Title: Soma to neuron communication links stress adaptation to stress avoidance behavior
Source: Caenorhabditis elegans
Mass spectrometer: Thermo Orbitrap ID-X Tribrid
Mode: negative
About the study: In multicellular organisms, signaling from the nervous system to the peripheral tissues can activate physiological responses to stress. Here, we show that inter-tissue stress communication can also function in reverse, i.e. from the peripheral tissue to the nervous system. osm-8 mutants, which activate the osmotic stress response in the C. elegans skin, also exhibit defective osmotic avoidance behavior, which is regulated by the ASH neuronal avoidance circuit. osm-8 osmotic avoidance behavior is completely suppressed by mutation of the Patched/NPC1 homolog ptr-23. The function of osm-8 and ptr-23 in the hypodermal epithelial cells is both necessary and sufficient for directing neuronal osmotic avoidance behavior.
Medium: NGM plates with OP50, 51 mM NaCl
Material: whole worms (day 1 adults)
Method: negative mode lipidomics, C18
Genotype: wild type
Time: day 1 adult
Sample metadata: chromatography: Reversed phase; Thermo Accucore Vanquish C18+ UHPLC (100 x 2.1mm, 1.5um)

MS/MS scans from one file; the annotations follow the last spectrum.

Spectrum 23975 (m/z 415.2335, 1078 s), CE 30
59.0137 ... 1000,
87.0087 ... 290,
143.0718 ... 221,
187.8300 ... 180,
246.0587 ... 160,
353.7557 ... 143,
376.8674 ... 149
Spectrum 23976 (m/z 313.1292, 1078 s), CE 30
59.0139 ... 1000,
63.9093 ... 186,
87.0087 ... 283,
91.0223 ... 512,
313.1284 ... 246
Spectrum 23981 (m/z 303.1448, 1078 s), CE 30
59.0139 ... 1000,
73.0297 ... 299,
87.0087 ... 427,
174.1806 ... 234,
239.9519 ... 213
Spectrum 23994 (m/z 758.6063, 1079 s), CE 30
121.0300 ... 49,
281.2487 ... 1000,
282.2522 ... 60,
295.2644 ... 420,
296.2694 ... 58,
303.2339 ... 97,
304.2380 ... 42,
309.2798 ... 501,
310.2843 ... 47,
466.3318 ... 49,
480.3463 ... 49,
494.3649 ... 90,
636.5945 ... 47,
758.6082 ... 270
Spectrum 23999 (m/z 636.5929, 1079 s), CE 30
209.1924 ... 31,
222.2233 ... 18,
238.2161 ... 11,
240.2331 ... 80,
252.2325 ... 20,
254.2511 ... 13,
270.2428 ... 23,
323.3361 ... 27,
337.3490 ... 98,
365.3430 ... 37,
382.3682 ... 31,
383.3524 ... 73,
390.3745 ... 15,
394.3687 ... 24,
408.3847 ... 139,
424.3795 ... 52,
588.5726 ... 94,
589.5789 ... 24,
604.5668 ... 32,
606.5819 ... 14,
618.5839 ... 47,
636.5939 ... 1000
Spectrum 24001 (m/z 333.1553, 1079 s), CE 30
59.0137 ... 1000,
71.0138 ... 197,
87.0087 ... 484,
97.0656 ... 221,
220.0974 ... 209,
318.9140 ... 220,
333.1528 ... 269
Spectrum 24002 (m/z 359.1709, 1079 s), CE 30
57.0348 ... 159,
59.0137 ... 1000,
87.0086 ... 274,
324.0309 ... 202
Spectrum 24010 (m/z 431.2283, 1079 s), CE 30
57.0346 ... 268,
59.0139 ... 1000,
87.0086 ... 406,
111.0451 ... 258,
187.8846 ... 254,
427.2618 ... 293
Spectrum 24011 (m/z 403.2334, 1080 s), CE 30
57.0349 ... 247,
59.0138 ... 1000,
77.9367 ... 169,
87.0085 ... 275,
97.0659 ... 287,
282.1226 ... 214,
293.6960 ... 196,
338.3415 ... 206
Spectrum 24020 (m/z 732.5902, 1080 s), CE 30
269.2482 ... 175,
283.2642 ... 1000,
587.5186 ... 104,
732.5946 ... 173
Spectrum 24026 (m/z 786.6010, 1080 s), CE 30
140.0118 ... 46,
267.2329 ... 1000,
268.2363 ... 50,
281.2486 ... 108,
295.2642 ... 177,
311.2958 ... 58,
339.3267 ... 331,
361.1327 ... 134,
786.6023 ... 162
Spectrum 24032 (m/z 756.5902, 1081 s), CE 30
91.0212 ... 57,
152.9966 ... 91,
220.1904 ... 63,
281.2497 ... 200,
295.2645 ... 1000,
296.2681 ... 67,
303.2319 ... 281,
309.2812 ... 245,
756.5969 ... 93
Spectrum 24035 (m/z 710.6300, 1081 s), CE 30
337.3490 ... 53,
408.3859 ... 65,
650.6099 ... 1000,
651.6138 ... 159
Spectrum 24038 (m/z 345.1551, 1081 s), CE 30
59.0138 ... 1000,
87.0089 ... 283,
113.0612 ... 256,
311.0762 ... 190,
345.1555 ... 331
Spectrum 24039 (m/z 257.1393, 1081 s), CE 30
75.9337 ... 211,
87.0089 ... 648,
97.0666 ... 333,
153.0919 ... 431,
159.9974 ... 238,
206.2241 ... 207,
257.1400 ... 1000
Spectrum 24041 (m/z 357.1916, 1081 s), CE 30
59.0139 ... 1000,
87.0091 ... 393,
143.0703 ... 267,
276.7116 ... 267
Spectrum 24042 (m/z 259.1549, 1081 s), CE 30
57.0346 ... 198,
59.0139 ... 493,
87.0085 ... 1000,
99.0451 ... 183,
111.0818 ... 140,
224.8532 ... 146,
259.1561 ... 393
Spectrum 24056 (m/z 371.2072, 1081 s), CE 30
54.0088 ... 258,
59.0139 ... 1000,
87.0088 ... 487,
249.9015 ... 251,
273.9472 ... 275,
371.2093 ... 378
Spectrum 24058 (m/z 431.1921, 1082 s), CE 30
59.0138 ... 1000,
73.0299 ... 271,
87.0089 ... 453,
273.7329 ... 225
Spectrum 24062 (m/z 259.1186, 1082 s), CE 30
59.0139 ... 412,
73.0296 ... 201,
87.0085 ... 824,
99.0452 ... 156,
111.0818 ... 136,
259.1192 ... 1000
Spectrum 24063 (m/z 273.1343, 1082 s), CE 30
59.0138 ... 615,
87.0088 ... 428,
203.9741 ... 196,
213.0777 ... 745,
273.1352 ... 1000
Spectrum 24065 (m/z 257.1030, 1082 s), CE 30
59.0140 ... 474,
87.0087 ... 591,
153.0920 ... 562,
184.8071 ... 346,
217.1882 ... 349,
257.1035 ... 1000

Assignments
23975 (415.2335): The ion is C21H35O8-.
Peaks:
59.0137 C2H3O2-
87.0087 C3H3O3-
143.0718 C7H11O3-
23976 (313.1292): The ion is C15H21O7-. This ion alone may not settle the call.
Peaks:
59.0139 C2H3O2-
87.0087 C3H3O3-
313.1284 C15H21O7- precursor
23981 (303.1448): The ion is C14H23O7-.
Peaks:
59.0139 C2H3O2-
73.0297 C3H5O2-
87.0087 C3H3O3-
23994 (758.6063): The ion is C43H85NO7P-. Class: Glycerophospholipids.
Peaks:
121.0300 C7H5O2-
281.2487 C18H33O2-
295.2644 C19H35O2-
303.2339 C20H31O2-
309.2798 C20H37O2-
480.3463 C24H51NO6P-
636.5945 C40H78NO4-
758.6082 C43H85NO7P- precursor
23999 (636.5929): The ion is C40H78NO4-. Class: Organooxygen compounds.
Peaks:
222.2233 C15H28N-
240.2331 C15H30NO-
252.2325 C16H30NO-
365.3430 C24H45O2-
382.3682 C24H48NO2-
383.3524 C24H47O3-
390.3745 C26H48NO-
394.3687 C25H48NO2-
408.3847 C26H50NO2-
424.3795 C26H50NO3-
588.5726 C39H74NO2- (CH4O2 lost)
604.5668 C39H74NO3- (CH4O lost)
606.5819 C39H76NO3- (CH2O lost)
618.5839 C40H76NO3- (H2O lost)
636.5939 C40H78NO4- precursor
24001 (333.1553): Ion formula probably C15H25O8-.
Peaks:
59.0137 C2H3O2-
71.0138 C3H3O2-
87.0087 C3H3O3-
97.0656 C6H9O-
333.1528 C15H25O8- precursor
24002 (359.1709): The ion is C17H27O8-.
Peaks:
57.0348 C3H5O-
59.0137 C2H3O2-
87.0086 C3H3O3-
24010 (431.2283): The ion is C21H35O9-.
Peaks:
57.0346 C3H5O-
59.0139 C2H3O2-
87.0086 C3H3O3-
111.0451 C6H7O2-
24011 (403.2334): The ion is C20H35O8-.
Peaks:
57.0349 C3H5O-
59.0138 C2H3O2-
87.0085 C3H3O3-
97.0659 C6H9O-
24020 (732.5902): The ion is C41H83NO7P-. Class: Glycerophospholipids.
Peaks:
269.2482 C17H33O2-
283.2642 C18H35O2-
587.5186 C35H72O4P-
732.5946 C41H83NO7P- precursor
24026 (786.6010): Head-group and chain ions give phosphatidylethanolamine: PE 17:1_22:0, C44H86NO8P, [M-H]-.
Peaks:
140.0118 C2H7NO4P-
267.2329 C17H31O2-
281.2486 C18H33O2-
295.2642 C19H35O2-
311.2958 C20H39O2-
339.3267 C22H43O2-
786.6023 C44H85NO8P- precursor
24032 (756.5902): Likely formula C43H84NO7P ([M-H]-, ion C43H83NO7P-). Class: Glycerophospholipids.
Peaks:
152.9966 C3H6O5P-
295.2645 C19H35O2-
756.5969 C43H83NO7P- precursor
24035 (710.6300): The ion is C43H84NO6-.
Peaks:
408.3859 C26H50NO2-
650.6099 C41H80NO4- (C2H4O2 lost)
24038 (345.1551): The ion is C16H25O8-.
Peaks:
59.0138 C2H3O2-
87.0089 C3H3O3-
113.0612 C6H9O2-
345.1555 C16H25O8- precursor
24039 (257.1393): The ion is C13H21O5-.
Peaks:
87.0089 C3H3O3-
97.0666 C6H9O-
153.0919 C9H13O2-
257.1400 C13H21O5- precursor
24041 (357.1916): The ion is C18H29O7-.
Peaks:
59.0139 C2H3O2-
87.0091 C3H3O3-
24042 (259.1549): The ion is C13H23O5-.
Peaks:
57.0346 C3H5O-
59.0139 C2H3O2-
87.0085 C3H3O3-
99.0451 C5H7O2-
111.0818 C7H11O-
259.1561 C13H23O5- precursor
24056 (371.2072): The ion is C19H31O7-.
Peaks:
59.0139 C2H3O2-
87.0088 C3H3O3-
371.2093 C19H31O7- precursor
24058 (431.1921): The ion is C20H31O10-.
Peaks:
59.0138 C2H3O2-
73.0299 C3H5O2-
87.0089 C3H3O3-
24062 (259.1186): The ion is C12H19O6-.
Peaks:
59.0139 C2H3O2-
73.0296 C3H5O2-
87.0085 C3H3O3-
99.0452 C5H7O2-
111.0818 C7H11O-
259.1192 C12H19O6- precursor
24063 (273.1343): The ion is C13H21O6-.
Peaks:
59.0138 C2H3O2-
87.0088 C3H3O3-
213.0777 C10H13O5- (C3H8O lost)
273.1352 C13H21O6- precursor
24065 (257.1030): The ion is C12H17O6-.
Peaks:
59.0140 C2H3O2-
87.0087 C3H3O3-
153.0920 C9H13O2-
257.1035 C12H17O6- precursor
